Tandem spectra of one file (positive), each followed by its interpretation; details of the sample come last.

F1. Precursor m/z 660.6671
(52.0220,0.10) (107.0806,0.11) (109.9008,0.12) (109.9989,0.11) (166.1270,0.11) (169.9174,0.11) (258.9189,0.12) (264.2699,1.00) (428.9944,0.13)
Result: [M+H-H2O]+ of Cer 18:1;O2/26:0, C44H87NO3 (rule-based lipid annotation). Double-bond positions are not determined.

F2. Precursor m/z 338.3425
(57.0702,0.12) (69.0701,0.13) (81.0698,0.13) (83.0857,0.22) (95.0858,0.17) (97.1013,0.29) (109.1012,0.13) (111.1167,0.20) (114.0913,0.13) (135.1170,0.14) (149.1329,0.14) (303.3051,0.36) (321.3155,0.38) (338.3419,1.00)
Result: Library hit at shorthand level: FA 22:1 amide | C22H43NO | [M+H]+. The chain is known only by its carbons and double bonds. (fatty acid amide).

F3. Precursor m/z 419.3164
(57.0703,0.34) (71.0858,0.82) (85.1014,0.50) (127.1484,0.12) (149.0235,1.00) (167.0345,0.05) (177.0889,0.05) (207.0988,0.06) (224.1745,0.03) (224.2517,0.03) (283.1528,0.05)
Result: Level 4: C26H42O4 | [M+H]+.

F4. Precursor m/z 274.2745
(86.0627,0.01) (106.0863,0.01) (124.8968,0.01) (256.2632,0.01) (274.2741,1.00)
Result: The ion is C16H36NO2+. Estimated probability 0.97.
Candidates, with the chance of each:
  0.11 Lauryldiethanolamine, CCCCCCCCCCCCN(CCO)CCO as [M+H]+
  0.03 Methyl pentadecanoate, CCCCCCCCCCCCCCC(=O)OC as [M+NH4]+
  0.86 none of these

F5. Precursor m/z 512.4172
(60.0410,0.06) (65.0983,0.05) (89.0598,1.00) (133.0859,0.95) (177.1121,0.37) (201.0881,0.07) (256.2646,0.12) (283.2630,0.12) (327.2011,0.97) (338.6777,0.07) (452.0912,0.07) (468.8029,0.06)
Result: Ion C26H58NO8+, likely [M+NH4]+ of C26H54O8; structure open. Estimated probability 0.94.
Candidates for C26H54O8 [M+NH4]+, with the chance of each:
  0.30 Dodecylheptaglycol, CCCCCCCCCCCCOCCOCCOCCOCCOCCOCCOCCO
  0.05 CCCCCCCCCCC(C)OCCOCCOCCOCCOCCOCCOCCO (in silico)
  0.65 none of these

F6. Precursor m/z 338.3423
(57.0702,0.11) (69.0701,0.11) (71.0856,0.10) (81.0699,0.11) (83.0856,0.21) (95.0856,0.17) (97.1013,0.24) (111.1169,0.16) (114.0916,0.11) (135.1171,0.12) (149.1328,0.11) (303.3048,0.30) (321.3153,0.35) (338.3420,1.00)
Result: Peaks explained: 321.3153 C22H41O+, 303.3048 C22H39+, 97.1013 C7H13+. FA 22:1 amide, C22H43NO, [M+H]+ (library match). Double-bond position and branching are not determined. Belongs to fatty acid amide.

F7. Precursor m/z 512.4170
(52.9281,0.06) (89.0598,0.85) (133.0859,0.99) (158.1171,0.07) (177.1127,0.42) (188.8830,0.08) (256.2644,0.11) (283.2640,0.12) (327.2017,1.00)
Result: Ion C26H58NO8+, likely [M+NH4]+ of C26H54O8; structure open. Likely class: Organooxygen compounds. Estimated probability 0.95.
Candidates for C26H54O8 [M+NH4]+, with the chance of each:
  0.30 Dodecylheptaglycol, CCCCCCCCCCCCOCCOCCOCCOCCOCCOCCOCCO
  0.05 CCCCCCCCCCC(C)OCCOCCOCCOCCOCCOCCOCCO (in silico)
  0.65 none of these

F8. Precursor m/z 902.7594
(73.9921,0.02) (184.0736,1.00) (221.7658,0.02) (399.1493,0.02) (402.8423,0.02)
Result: Fragments are those of a phosphatidylcholine. Mass fits PC 44:0, C52H104NO8P, as [M+H]+. Sum composition; the individual chains are not resolved.

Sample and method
Organism or sample type: Homo sapiens
Acquired on: Thermo Q Exactive Orbitrap
Sample: material: prostate cancer cells; strain: 22Rv1; genotype: THEM6 knockout 1 (CRISPR); extract: butanol-methanol 1:1; chromatography: Reversed phase; Acquity CSH C18 (100 x 2.1mm, 1.7um); condition: 22rv1_T6_KO1
Project: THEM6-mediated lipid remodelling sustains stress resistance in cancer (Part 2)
